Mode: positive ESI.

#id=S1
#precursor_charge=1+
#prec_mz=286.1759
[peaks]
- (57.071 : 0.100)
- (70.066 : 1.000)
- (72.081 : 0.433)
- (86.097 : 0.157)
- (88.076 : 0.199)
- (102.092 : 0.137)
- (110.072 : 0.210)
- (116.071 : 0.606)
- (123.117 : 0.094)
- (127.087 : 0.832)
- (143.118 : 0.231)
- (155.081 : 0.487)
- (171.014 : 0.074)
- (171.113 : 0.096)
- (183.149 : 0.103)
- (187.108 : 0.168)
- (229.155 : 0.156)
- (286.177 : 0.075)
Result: C13H24N3O4+; most likely C13H23N3O4 as [M+H]+. No structure assigned. Estimated probability 0.97. Elutes at 162 s. Energy setting: 35.
Peaks: m/z 57.071 C4H9+; m/z 70.066 C4H8N+; m/z 72.081 C4H10N+; m/z 86.097 C5H12N+; m/z 88.076 C4H10NO+; m/z 102.092 C5H12NO+; m/z 110.072 C5H8N3+; m/z 116.071 C5H10NO2+; m/z 123.117 C9H15+; m/z 127.087 C6H11N2O+; m/z 143.118 C7H15N2O+; m/z 155.081 C7H11N2O2+; m/z 171.113 C8H15N2O2+; m/z 183.149 C10H19N2O+; m/z 187.108 C8H15N2O3+; m/z 229.155 C11H21N2O3+; m/z 286.177 C13H24N3O4+ precursor

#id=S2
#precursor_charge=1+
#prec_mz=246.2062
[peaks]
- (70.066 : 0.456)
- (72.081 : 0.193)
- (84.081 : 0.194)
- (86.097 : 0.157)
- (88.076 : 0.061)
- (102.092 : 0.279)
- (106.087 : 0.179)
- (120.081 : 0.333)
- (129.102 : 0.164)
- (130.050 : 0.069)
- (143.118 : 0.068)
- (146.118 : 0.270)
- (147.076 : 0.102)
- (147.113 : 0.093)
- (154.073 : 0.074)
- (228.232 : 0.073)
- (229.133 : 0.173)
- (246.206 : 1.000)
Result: Ion formula C13H28NO3+; adduct and structure open. Estimated probability 0.99. Elutes at 178 s. Energy setting: 35.
Peaks: m/z 70.066 C4H8N+; m/z 72.081 C4H10N+; m/z 84.081 C5H10N+; m/z 86.097 C5H12N+; m/z 88.076 C4H10NO+; m/z 102.092 C5H12NO+; m/z 106.087 C4H12NO2+; m/z 120.081 C8H10N+; m/z 146.118 C7H16NO2+; m/z 246.206 C13H28NO3+ precursor

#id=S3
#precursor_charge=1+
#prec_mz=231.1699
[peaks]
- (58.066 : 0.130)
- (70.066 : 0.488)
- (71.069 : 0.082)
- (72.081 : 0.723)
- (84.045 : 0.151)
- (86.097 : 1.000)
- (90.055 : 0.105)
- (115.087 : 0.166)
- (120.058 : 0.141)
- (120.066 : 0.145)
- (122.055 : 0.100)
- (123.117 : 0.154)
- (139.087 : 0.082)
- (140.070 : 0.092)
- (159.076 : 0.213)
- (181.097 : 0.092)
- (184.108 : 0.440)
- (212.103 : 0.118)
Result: Ion formula C11H23N2O3+; adduct and structure open. Likely class: Carboxylic acids and derivatives. Estimated probability 0.90. Elutes at 190 s. Energy setting: 35.
Peaks: m/z 58.066 C3H8N+; m/z 70.066 C4H8N+; m/z 72.081 C4H10N+; m/z 84.045 C4H6NO+; m/z 86.097 C5H12N+; m/z 90.055 C3H8NO2+; m/z 115.087 C5H11N2O+; m/z 120.058 C8H8O+•; m/z 120.066 C4H10NO3+; m/z 123.117 C9H15+; m/z 159.076 C6H11N2O3+
Possible structures for C11H22N2O3 [M+H]+ (probability): 0.14 Valylleucine, CC(C)CC(NC(=O)C(N)C(C)C)C(=O)O; 0.05 Leucylvaline, CC(C)CC(N)C(=O)NC(C(=O)O)C(C)C; 0.03 H-Ile-Val-OH, CCC(C)C(N)C(=O)NC(C(=O)O)C(C)C; 0.78 not listed

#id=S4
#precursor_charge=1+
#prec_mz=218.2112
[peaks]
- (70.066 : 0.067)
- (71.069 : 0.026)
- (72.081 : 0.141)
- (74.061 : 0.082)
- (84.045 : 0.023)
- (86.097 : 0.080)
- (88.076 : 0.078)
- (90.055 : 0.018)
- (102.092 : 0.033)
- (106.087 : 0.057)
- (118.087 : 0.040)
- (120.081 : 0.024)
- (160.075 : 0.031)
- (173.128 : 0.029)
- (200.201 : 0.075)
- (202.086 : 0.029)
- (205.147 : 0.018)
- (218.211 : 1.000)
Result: Ion formula C12H28NO2+; adduct and structure open. Estimated probability 0.99. Elutes at 190 s. Energy setting: 35.
Peaks: m/z 70.066 C4H8N+; m/z 72.081 C4H10N+; m/z 74.061 C3H8NO+; m/z 86.097 C5H12N+; m/z 88.076 C4H10NO+; m/z 90.055 C3H8NO2+; m/z 102.092 C5H12NO+; m/z 106.087 C4H12NO2+; m/z 118.087 C5H12NO2+; m/z 200.201 C12H26NO+; m/z 218.211 C12H28NO2+ precursor

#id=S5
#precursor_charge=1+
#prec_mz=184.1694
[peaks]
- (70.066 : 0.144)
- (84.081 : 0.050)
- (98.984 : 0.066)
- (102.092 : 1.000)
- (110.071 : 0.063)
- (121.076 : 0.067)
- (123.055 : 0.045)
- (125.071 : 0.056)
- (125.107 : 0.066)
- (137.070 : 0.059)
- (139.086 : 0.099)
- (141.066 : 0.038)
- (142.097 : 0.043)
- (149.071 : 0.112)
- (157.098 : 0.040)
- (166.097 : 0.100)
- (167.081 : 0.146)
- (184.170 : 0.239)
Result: Ion formula C11H22NO+; adduct and structure open. Another ion of the same compound would help confirm this. Estimated probability 0.98. Elutes at 204 s. Energy setting: 35.
Peaks: m/z 70.066 C4H8N+; m/z 84.081 C5H10N+; m/z 102.092 C5H12NO+; m/z 184.170 C11H22NO+ precursor

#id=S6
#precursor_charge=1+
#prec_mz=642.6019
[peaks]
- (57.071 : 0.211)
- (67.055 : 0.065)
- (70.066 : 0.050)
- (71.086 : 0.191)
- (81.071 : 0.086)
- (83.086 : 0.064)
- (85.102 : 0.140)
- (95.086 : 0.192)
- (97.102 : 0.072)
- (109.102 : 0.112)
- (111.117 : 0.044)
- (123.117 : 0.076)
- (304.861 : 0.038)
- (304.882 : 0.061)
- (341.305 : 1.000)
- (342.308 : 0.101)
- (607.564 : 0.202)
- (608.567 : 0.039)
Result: Head-group and chain ions give diacylglycerol: DG 18:0_18:0, C39H76O5, [M+NH4]+. Elutes at 179 s. Energy setting: 35.
Peaks: m/z 57.071 C4H9+; m/z 67.055 C5H7+; m/z 70.066 C4H8N+; m/z 71.086 C5H11+; m/z 81.071 C6H9+; m/z 83.086 C6H11+; m/z 85.102 C6H13+; m/z 95.086 C7H11+; m/z 97.102 C7H13+; m/z 109.102 C8H13+; m/z 111.117 C8H15+; m/z 123.117 C9H15+; m/z 341.305 C21H41O3+

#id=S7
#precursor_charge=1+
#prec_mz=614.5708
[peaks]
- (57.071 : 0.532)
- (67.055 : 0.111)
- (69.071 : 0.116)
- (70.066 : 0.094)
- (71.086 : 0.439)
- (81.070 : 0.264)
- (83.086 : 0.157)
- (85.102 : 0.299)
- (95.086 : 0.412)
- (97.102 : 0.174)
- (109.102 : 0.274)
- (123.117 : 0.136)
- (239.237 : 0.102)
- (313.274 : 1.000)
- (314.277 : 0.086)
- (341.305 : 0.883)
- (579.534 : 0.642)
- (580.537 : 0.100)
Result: DG 16:0_18:0, C37H72O5, [M+NH4]+; diacylglycerol by its class-specific fragments. Branching and the place of the chain on the backbone are not determined. Elutes at 175 s. Energy setting: 35.
Peaks: m/z 57.071 C4H9+; m/z 67.055 C5H7+; m/z 69.071 C5H9+; m/z 70.066 C4H8N+; m/z 71.086 C5H11+; m/z 81.070 C6H9+; m/z 83.086 C6H11+; m/z 85.102 C6H13+; m/z 95.086 C7H11+; m/z 97.102 C7H13+; m/z 109.102 C8H13+; m/z 123.117 C9H15+; m/z 239.237 C16H31O+; m/z 313.274 C19H37O3+; m/z 341.305 C21H41O3+; m/z 579.534 C37H71O4+

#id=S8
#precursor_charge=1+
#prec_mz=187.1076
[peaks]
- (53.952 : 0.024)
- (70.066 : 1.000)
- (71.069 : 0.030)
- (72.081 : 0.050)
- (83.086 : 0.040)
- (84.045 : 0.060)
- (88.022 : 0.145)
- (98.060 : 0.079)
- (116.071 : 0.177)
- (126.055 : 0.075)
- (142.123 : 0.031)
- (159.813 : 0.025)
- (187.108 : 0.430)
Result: Ion formula C8H15N2O3+; adduct and structure open. Estimated probability 0.95. Elutes at 200 s. Energy setting: 35.
Peaks: m/z 70.066 C4H8N+; m/z 72.081 C4H10N+; m/z 84.045 C4H6NO+; m/z 98.060 C5H8NO+; m/z 116.071 C5H10NO2+; m/z 126.055 C6H8NO2+; m/z 187.108 C8H15N2O3+ precursor

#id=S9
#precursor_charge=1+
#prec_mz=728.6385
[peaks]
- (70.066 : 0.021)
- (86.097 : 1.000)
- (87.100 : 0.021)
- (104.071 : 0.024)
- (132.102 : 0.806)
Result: Level 4: C43H86NO7+. Elutes at 169 s. Energy setting: 35.
Peaks: m/z 86.097 C5H12N+; m/z 132.102 C6H14NO2+

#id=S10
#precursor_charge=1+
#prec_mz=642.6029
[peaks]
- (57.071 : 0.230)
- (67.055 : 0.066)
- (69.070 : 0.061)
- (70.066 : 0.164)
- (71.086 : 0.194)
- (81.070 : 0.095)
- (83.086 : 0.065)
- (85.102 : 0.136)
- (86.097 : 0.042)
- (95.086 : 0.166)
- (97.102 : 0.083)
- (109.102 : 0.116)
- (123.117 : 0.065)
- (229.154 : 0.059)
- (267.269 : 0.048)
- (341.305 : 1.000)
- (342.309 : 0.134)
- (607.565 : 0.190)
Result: Ion formula C39H80NO5+; adduct and structure open. Likely class: Glycerolipids. Estimated probability 1.00. Elutes at 157 s. Energy setting: 35.
Peaks: m/z 57.071 C4H9+; m/z 67.055 C5H7+; m/z 69.070 C5H9+; m/z 71.086 C5H11+; m/z 81.070 C6H9+; m/z 83.086 C6H11+; m/z 85.102 C6H13+; m/z 95.086 C7H11+; m/z 97.102 C7H13+; m/z 109.102 C8H13+; m/z 123.117 C9H15+; m/z 267.269 C18H35O+; m/z 341.305 C21H41O3+

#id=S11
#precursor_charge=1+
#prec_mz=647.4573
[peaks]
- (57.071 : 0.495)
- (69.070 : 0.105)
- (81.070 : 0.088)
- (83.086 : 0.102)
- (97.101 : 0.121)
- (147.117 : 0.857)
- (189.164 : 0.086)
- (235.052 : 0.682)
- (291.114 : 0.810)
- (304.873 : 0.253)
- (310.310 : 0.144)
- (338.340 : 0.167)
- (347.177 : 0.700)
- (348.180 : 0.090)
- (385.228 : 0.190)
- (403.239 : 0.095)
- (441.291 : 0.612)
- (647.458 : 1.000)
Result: C42H64O3P+; most likely C42H63O3P as [M+H]+. No structure assigned. Estimated probability 0.92. Elutes at 214 s. Energy setting: 35.
Peaks: m/z 57.071 C4H9+; m/z 69.070 C5H9+; m/z 81.070 C6H9+; m/z 83.086 C6H11+; m/z 97.101 C7H13+; m/z 147.117 C11H15+; m/z 189.164 C14H21+; m/z 235.052 C12H12O3P+; m/z 291.114 C16H20O3P+; m/z 347.177 C20H28O3P+; m/z 647.458 C42H64O3P+ precursor
Possible structures for C42H63O3P [M+H]+ (probability): 0.30 Irgafos 168, CC(C)(C)c1ccc(OP(Oc2ccc(C(C)(C)C)cc2C(C)(C)C)Oc2ccc(C(C)(C)C)cc2C(C)(C)C)c(C(C)(C)C)c1; 0.07 tris(3,5-ditert-butylphenyl) phosphite, CC(C)(C)c1cc(OP(Oc2cc(C(C)(C)C)cc(C(C)(C)C)c2)Oc2cc(C(C)(C)C)cc(C(C)(C)C)c2)cc(C(C)(C)C)c1; 0.63 not listed

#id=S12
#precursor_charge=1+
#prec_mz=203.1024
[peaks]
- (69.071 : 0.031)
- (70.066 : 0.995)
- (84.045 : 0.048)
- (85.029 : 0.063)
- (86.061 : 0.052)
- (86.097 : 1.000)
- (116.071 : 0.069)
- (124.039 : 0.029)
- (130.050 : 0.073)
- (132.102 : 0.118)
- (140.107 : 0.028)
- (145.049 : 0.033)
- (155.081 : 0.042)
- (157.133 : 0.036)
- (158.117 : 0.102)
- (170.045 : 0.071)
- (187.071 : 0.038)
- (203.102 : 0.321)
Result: C8H15N2O4+; most likely C8H14N2O4 as [M+H]+. No structure assigned. Likely class: Carboxylic acids and derivatives. Estimated probability 0.95. Elutes at 146 s. Energy setting: 35.
Peaks: m/z 70.066 C4H8N+; m/z 84.045 C4H6NO+; m/z 85.029 C4H5O2+; m/z 86.061 C4H8NO+; m/z 86.097 C5H12N+; m/z 116.071 C5H10NO2+; m/z 130.050 C5H8NO3+; m/z 132.102 C6H14NO2+; m/z 155.081 C7H11N2O2+; m/z 203.102 C8H15N2O4+ precursor

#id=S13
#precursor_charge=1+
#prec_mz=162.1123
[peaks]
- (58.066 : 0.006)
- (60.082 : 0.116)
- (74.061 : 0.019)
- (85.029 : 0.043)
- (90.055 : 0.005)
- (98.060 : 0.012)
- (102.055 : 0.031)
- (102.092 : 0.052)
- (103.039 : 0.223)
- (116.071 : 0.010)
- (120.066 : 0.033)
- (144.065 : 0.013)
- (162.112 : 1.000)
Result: Ion formula C7H16NO3+; adduct and structure open. Estimated probability 1.00. Elutes at 167 s. Energy setting: 35.
Peaks: m/z 60.082 C3H10N+; m/z 74.061 C3H8NO+; m/z 85.029 C4H5O2+; m/z 98.060 C5H8NO+; m/z 102.055 C4H8NO2+; m/z 102.092 C5H12NO+; m/z 103.039 C4H7O3+; m/z 116.071 C5H10NO2+; m/z 120.066 C4H10NO3+; m/z 162.112 C7H16NO3+ precursor

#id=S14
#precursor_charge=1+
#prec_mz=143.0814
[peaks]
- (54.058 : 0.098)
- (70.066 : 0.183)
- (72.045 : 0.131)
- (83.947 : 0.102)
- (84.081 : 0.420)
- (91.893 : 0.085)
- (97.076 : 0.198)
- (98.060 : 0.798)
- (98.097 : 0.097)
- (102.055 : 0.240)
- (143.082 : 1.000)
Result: Ion formula C6H11N2O2+; adduct and structure open. Estimated probability 1.00. Elutes at 184 s. Energy setting: 35.
Peaks: m/z 70.066 C4H8N+; m/z 72.045 C3H6NO+; m/z 84.081 C5H10N+; m/z 97.076 C5H9N2+; m/z 98.060 C5H8NO+; m/z 102.055 C4H8NO2+; m/z 143.082 C6H11N2O2+ precursor

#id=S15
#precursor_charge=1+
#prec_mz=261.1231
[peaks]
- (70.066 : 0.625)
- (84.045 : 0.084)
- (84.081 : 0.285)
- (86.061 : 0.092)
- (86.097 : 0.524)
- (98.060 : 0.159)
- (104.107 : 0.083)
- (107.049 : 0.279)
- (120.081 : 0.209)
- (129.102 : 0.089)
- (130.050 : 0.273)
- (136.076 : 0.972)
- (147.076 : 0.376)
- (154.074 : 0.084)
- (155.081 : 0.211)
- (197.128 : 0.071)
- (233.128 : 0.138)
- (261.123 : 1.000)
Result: Ion formula C14H17N2O3+; adduct and structure open. Likely class: Carboxylic acids and derivatives. Estimated probability 1.00. Elutes at 168 s. Energy setting: 35.
Peaks: m/z 70.066 C4H8N+; m/z 84.045 C4H6NO+; m/z 84.081 C5H10N+; m/z 86.061 C4H8NO+; m/z 86.097 C5H12N+; m/z 98.060 C5H8NO+; m/z 107.049 C7H7O+; m/z 120.081 C8H10N+; m/z 129.102 C6H13N2O+; m/z 130.050 C5H8NO3+; m/z 136.076 C8H10NO+; m/z 147.076 C5H11N2O3+; m/z 155.081 C7H11N2O2+; m/z 233.128 C13H17N2O2+; m/z 261.123 C14H17N2O3+ precursor

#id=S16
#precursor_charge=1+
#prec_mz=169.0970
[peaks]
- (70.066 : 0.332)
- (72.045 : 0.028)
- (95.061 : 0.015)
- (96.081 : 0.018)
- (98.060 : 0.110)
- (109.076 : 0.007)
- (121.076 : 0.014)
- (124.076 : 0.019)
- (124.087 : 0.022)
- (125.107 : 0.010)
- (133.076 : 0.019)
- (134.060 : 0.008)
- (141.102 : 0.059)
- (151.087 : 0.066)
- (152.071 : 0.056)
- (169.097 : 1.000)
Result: Ion formula C8H13N2O2+; adduct and structure open. Estimated probability 1.00. Elutes at 179 s. Energy setting: 35.
Peaks: m/z 70.066 C4H8N+; m/z 72.045 C3H6NO+; m/z 95.061 C5H7N2+; m/z 96.081 C6H10N+; m/z 98.060 C5H8NO+; m/z 121.076 C7H9N2+; m/z 124.076 C7H10NO+; m/z 133.076 C8H9N2+; m/z 141.102 C7H13N2O+; m/z 151.087 C8H11N2O+; m/z 152.071 C8H10NO2+; m/z 169.097 C8H13N2O2+ precursor

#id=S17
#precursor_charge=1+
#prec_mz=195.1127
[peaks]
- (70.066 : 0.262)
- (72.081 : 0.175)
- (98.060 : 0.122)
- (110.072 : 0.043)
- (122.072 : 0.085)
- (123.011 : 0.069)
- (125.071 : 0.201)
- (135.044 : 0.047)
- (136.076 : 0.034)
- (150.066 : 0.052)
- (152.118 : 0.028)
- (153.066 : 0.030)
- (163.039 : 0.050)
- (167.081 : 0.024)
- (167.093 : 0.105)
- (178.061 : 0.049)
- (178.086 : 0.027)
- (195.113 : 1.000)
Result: Ion formula C10H15N2O2+; adduct and structure open. Estimated probability 0.92. Elutes at 187 s. Energy setting: 35.
Peaks: m/z 70.066 C4H8N+; m/z 72.081 C4H10N+; m/z 98.060 C5H8NO+; m/z 125.071 C6H9N2O+; m/z 135.044 C8H7O2+; m/z 136.076 C8H10NO+; m/z 153.066 C7H9N2O2+; m/z 167.081 C8H11N2O2+; m/z 178.086 C10H12NO2+; m/z 195.113 C10H15N2O2+ precursor
Possible structures for C10H14N2O2 [M+H]+ (probability): 0.15 O=C1C2CCCN2C(=O)C2CCCN12; 0.85 not listed

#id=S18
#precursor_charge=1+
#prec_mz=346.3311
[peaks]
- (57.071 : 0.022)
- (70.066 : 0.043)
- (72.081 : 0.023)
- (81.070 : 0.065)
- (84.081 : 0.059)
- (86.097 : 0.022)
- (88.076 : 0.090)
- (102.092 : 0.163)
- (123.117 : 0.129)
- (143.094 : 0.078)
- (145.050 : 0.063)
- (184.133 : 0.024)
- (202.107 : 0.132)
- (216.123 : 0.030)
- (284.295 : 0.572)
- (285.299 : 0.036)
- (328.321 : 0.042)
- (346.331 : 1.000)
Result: Ion formula C20H44NO3+; adduct and structure open. Estimated probability 0.99. Elutes at 177 s. Energy setting: 35.
Peaks: m/z 70.066 C4H8N+; m/z 81.070 C6H9+; m/z 84.081 C5H10N+; m/z 88.076 C4H10NO+; m/z 102.092 C5H12NO+; m/z 123.117 C9H15+; m/z 284.295 C18H38NO+; m/z 328.321 C20H42NO2+; m/z 346.331 C20H44NO3+ precursor
Possible structures (probability): 0.25 2-[2-(2-hydroxyethoxy)ethyl-tetradecylamino]ethanol, CCCCCCCCCCCCCCN(CCO)CCOCCO as [M+H]+; 0.03 Glycol stearate, CCCCCCCCCCCCCCCCCC(=O)OCCO as [M+NH4]+; 0.72 not listed

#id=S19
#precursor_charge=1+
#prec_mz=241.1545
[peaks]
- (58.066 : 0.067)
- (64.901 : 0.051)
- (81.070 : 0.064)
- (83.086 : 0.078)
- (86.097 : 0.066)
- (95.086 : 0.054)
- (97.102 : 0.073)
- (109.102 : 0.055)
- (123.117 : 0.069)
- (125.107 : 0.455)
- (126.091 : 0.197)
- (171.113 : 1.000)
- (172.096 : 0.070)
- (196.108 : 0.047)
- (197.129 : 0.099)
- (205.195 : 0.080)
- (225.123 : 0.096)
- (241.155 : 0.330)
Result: Ion formula C12H21N2O3+; adduct and structure open. Likely class: Carboxylic acids and derivatives. Estimated probability 0.91. Elutes at 203 s. Energy setting: 35.
Peaks: m/z 58.066 C3H8N+; m/z 81.070 C6H9+; m/z 83.086 C6H11+; m/z 86.097 C5H12N+; m/z 95.086 C7H11+; m/z 97.102 C7H13+; m/z 109.102 C8H13+; m/z 123.117 C9H15+; m/z 125.107 C7H13N2+; m/z 126.091 C7H12NO+; m/z 171.113 C8H15N2O2+; m/z 172.096 C8H14NO3+; m/z 197.129 C10H17N2O2+; m/z 225.123 C11H17N2O3+; m/z 241.155 C12H21N2O3+ precursor

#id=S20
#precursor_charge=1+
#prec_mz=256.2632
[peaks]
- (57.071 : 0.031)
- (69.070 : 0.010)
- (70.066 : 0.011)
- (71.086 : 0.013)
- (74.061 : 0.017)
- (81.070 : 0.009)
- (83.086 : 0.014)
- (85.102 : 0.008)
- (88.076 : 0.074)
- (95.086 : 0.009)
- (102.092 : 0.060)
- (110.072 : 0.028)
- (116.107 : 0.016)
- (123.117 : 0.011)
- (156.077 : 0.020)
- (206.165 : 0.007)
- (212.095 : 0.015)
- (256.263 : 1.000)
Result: Ion formula C16H34NO+; adduct and structure open. Likely class: Fatty Acyls. Possibly formed in the source. Estimated probability 1.00. Elutes at 167 s. Energy setting: 35.
Peaks: m/z 57.071 C4H9+; m/z 69.070 C5H9+; m/z 70.066 C4H8N+; m/z 71.086 C5H11+; m/z 74.061 C3H8NO+; m/z 81.070 C6H9+; m/z 83.086 C6H11+; m/z 85.102 C6H13+; m/z 88.076 C4H10NO+; m/z 95.086 C7H11+; m/z 102.092 C5H12NO+; m/z 116.107 C6H14NO+; m/z 123.117 C9H15+; m/z 256.263 C16H34NO+ precursor

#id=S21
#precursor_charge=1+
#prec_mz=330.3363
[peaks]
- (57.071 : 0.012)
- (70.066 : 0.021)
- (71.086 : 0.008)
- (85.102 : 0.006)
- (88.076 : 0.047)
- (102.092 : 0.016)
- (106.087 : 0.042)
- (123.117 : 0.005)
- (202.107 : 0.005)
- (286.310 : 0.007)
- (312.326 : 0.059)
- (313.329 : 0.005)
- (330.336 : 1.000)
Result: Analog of Lauryldiethanolamine (CCCCCCCCCCCCN(CCO)CCO); mass difference +56.0626, +C4H8. Likely C20H43NO2, observed as [M+H]+. Reads as C4H8 more (longer chain). Treat the relationship as a lead only. Elutes at 174 s. Energy setting: 35.
Peaks: m/z 57.071 C4H9+; m/z 70.066 C4H8N+; m/z 71.086 C5H11+; m/z 85.102 C6H13+; m/z 88.076 C4H10NO+; m/z 102.092 C5H12NO+; m/z 106.087 C4H12NO2+; m/z 286.310 C18H40NO+; m/z 312.326 C20H42NO+; m/z 330.336 C20H44NO2+ precursor

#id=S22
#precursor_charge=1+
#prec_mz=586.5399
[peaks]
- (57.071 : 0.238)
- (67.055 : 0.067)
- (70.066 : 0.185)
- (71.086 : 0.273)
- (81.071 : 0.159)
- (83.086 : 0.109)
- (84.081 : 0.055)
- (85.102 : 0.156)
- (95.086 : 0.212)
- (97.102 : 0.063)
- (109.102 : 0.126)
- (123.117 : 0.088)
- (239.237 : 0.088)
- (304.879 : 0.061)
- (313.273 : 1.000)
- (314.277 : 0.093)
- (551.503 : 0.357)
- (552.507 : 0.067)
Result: Ion formula C35H72NO5+; adduct and structure open. Likely class: Glycerolipids. Estimated probability 1.00. Elutes at 174 s. Energy setting: 35.
Peaks: m/z 57.071 C4H9+; m/z 67.055 C5H7+; m/z 71.086 C5H11+; m/z 81.071 C6H9+; m/z 83.086 C6H11+; m/z 85.102 C6H13+; m/z 95.086 C7H11+; m/z 97.102 C7H13+; m/z 109.102 C8H13+; m/z 123.117 C9H15+; m/z 239.237 C16H31O+; m/z 313.273 C19H37O3+; m/z 551.503 C35H67O4+

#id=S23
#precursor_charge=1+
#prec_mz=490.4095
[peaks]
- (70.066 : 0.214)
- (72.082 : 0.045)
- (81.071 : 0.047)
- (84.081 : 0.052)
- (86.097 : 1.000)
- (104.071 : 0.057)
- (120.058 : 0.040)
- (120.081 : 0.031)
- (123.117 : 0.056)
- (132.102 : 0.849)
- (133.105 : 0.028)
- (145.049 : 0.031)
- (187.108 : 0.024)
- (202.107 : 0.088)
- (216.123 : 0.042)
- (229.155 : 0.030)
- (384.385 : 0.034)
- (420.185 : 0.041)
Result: The ion is best explained as C27H56NO6+. Elutes at 155 s. Energy setting: 35.
Peaks: m/z 81.071 C6H9+; m/z 123.117 C9H15+; m/z 202.107 C9H16NO4+; m/z 216.123 C10H18NO4+

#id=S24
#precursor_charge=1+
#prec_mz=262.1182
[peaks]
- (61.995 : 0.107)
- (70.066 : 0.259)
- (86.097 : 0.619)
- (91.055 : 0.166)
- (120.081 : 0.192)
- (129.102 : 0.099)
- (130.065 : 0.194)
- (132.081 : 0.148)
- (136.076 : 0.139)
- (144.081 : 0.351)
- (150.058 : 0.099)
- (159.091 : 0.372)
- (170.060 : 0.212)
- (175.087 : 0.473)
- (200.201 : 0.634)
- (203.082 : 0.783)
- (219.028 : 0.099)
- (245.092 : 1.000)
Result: C13H16N3O3+; most likely C13H15N3O3 as [M+H]+. No structure assigned. Estimated probability 0.96. Elutes at 221 s. Energy setting: 35.
Peaks: m/z 70.066 C4H8N+; m/z 86.097 C5H12N+; m/z 91.055 C7H7+; m/z 120.081 C8H10N+; m/z 130.065 C9H8N+; m/z 132.081 C9H10N+; m/z 136.076 C8H10NO+; m/z 144.081 C10H10N+; m/z 159.091 C10H11N2+; m/z 170.060 C11H8NO+; m/z 175.087 C10H11N2O+; m/z 203.082 C11H11N2O2+; m/z 245.092 C13H13N2O3+
Possible structures for C13H15N3O3 [M+H]+ (probability): 0.12 Trp-gly, NC(Cc1c[nH]c2ccccc12)C(=O)NCC(=O)O; 0.88 not listed

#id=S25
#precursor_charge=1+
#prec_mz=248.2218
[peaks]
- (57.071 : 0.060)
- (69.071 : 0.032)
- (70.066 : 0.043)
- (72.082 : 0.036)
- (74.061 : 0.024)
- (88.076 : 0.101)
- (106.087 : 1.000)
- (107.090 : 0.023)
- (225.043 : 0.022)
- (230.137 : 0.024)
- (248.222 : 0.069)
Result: Ion formula C13H30NO3+; adduct and structure open. Likely class: Organonitrogen compounds. Estimated probability 0.99. Elutes at 159 s. Energy setting: 35.
Peaks: m/z 57.071 C4H9+; m/z 70.066 C4H8N+; m/z 88.076 C4H10NO+; m/z 106.087 C4H12NO2+; m/z 248.222 C13H30NO3+ precursor

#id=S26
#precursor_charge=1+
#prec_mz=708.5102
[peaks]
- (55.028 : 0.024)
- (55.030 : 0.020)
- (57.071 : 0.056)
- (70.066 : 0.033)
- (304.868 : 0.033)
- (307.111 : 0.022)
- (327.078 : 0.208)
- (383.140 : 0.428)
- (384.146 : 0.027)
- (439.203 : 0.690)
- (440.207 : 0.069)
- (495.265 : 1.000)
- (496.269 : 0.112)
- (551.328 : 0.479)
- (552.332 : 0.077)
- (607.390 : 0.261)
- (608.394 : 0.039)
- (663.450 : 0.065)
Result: Unknown. Elutes at 170 s. Energy setting: 35.

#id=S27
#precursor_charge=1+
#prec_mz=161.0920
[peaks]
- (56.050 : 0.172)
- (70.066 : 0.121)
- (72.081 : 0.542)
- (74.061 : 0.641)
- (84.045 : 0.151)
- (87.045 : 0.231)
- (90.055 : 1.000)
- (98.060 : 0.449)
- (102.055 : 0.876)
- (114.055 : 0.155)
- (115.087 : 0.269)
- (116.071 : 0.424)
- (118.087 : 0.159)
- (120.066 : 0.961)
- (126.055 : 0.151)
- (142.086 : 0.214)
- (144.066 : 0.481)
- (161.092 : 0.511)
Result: Unknown. Elutes at 147 s. Energy setting: 35.

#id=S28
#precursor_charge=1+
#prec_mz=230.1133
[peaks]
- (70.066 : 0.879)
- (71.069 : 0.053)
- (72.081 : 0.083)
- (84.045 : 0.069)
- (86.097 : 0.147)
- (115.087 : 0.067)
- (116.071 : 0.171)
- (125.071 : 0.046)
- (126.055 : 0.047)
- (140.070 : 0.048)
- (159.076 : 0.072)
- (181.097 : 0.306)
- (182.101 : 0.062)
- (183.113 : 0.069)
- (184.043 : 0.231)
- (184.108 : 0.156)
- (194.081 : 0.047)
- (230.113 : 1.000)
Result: C9H16N3O4+; most likely C9H15N3O4 as [M+H]+. No structure assigned. Estimated probability 0.93. Elutes at 179 s. Energy setting: 35.
Peaks: m/z 70.066 C4H8N+; m/z 72.081 C4H10N+; m/z 84.045 C4H6NO+; m/z 86.097 C5H12N+; m/z 115.087 C5H11N2O+; m/z 116.071 C5H10NO2+; m/z 125.071 C6H9N2O+; m/z 126.055 C6H8NO2+; m/z 140.070 C7H10NO2+; m/z 159.076 C6H11N2O3+; m/z 184.108 C8H14N3O2+; m/z 230.113 C9H16N3O4+ precursor

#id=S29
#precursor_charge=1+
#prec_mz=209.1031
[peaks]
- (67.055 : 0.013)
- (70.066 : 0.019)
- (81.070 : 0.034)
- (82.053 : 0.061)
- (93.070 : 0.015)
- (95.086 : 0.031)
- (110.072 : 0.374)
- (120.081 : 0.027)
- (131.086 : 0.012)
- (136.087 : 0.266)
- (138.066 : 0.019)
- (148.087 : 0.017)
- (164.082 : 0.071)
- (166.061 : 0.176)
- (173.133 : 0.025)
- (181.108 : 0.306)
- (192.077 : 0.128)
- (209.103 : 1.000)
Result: Ion formula C9H13N4O2+; adduct and structure open. Estimated probability 1.00. Elutes at 160 s. Energy setting: 35.
Peaks: m/z 70.066 C4H8N+; m/z 81.070 C6H9+; m/z 95.086 C7H11+; m/z 110.072 C5H8N3+; m/z 120.081 C8H10N+; m/z 136.087 C7H10N3+; m/z 138.066 C6H8N3O+; m/z 148.087 C8H10N3+; m/z 164.082 C8H10N3O+; m/z 166.061 C7H8N3O2+; m/z 181.108 C8H13N4O+; m/z 192.077 C9H10N3O2+; m/z 209.103 C9H13N4O2+ precursor

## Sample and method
Source: Bacteroides thetaiotaomicron
MS platform: Thermo Q-Exactive HF
Preparation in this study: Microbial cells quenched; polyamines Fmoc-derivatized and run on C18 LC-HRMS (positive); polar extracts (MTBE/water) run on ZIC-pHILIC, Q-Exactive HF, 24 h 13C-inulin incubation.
Treatment: 13C-labelled inulin tracer
Method: HILIC-HRMS
Time: 24 h
Material: microbial cells
Strain: ATCC 29148
Dataset: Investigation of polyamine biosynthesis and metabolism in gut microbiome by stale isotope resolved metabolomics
